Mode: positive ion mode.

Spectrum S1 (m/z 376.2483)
80.050 : 102 C5H6N+
83.086 : 42 C6H11+
93.070 : 18 C7H9+
95.086 : 176 C7H11+
110.096 : 19 C7H12N+
112.112 : 26 C7H14N+
119.086 : 27 C9H11+
123.081 : 16 C8H11O+
140.071 : 23 C7H10NO2+
145.101 : 49
146.096 : 26 C10H12N+
155.107 : 33 C9H15O2+
157.101 : 19 C12H13+
162.128 : 46 C11H16N+
166.086 : 31 C9H12NO2+
173.097 : 28 C12H13O+
174.128 : 20 C12H16N+
177.091 : 26 C11H13O2+
187.112 : 21 C13H15O+
191.106 : 25 C12H15O2+
202.123 : 72 C13H16NO+
205.123 : 49 C13H17O2+
206.118 : 30 C12H16NO2+
230.118 : 21 C14H16NO2+
234.149 : 47 C14H20NO2+
262.143 : 35 C15H20NO3+
294.169 : 76 C16H24NO4+
376.249 : 999 C22H34NO4+ precursor
Best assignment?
The ion is C22H34NO4+. Elutes at 8.1 min.

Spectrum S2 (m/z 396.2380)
81.070 : 45 C6H9+
83.049 : 999 C5H7O+
93.070 : 66 C7H9+
95.049 : 183 C6H7O+
95.086 : 196 C7H11+
97.065 : 58 C6H9O+
107.086 : 144 C8H11+
109.101 : 52 C8H13+
115.076 : 107 C6H11O2+
121.101 : 147 C9H13+
123.080 : 159 C8H11O+
137.096 : 72 C9H13O+
139.112 : 173 C9H15O+
140.107 : 100 C8H14NO+
143.070 : 87 C7H11O3+
145.101 : 45
156.138 : 47 C9H18NO+
161.096 : 70 C11H13O+
163.112 : 123 C11H15O+
165.091 : 417 C10H13O2+
172.133 : 44 C9H18NO2+
179.143 : 318 C12H19O+
229.159 : 50 C16H21O+
254.175 : 45 C14H24NO3+
285.184 : 60 C19H25O2+
360.218 : 109 C21H30NO4+
378.227 : 91 C21H32NO5+
396.238 : 127 C21H34NO6+ precursor
What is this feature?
The ion is C21H34NO6+. Elutes at 8.1 min.

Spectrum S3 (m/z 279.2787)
79.055 : 50 C6H7+
81.070 : 679 C6H9+
84.081 : 73 C5H10N+
86.097 : 68 C5H12N+
93.070 : 27
95.086 : 75 C7H11+
105.070 : 24
107.085 : 27
109.065 : 23
119.086 : 22
121.101 : 30 C9H13+
123.117 : 306 C9H15+
131.085 : 21
135.080 : 23
138.128 : 56 C9H16N+
140.143 : 205 C9H18N+
148.990 : 22
157.170 : 105 C9H21N2+
173.133 : 23
194.191 : 35 C13H24N+
201.127 : 30
208.206 : 297 C14H26N+
211.217 : 27
219.138 : 36
233.154 : 45
261.149 : 51
262.253 : 74 C18H32N+
279.279 : 999 C18H35N2+ precursor
What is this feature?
Ion C18H35N2+; neutral C18H34N2, RDBE 3; structure open. Elutes at 8.2 min.

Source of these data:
Source given for the study: environmental samples
Instrument: Q Exactive
Sample metadata: extract: PPL solid-phase extraction, methanol elution; material: seawater dissolved organic matter; method: C18 reverse phase, positive ESI, Q Exactive; latitude and longitude as deposited: 34.85 N, 121.56 W
Title: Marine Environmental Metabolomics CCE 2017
Keywords: Metabolomics, Dissolved Organic Matter, DOM, Environmental Metabolomics
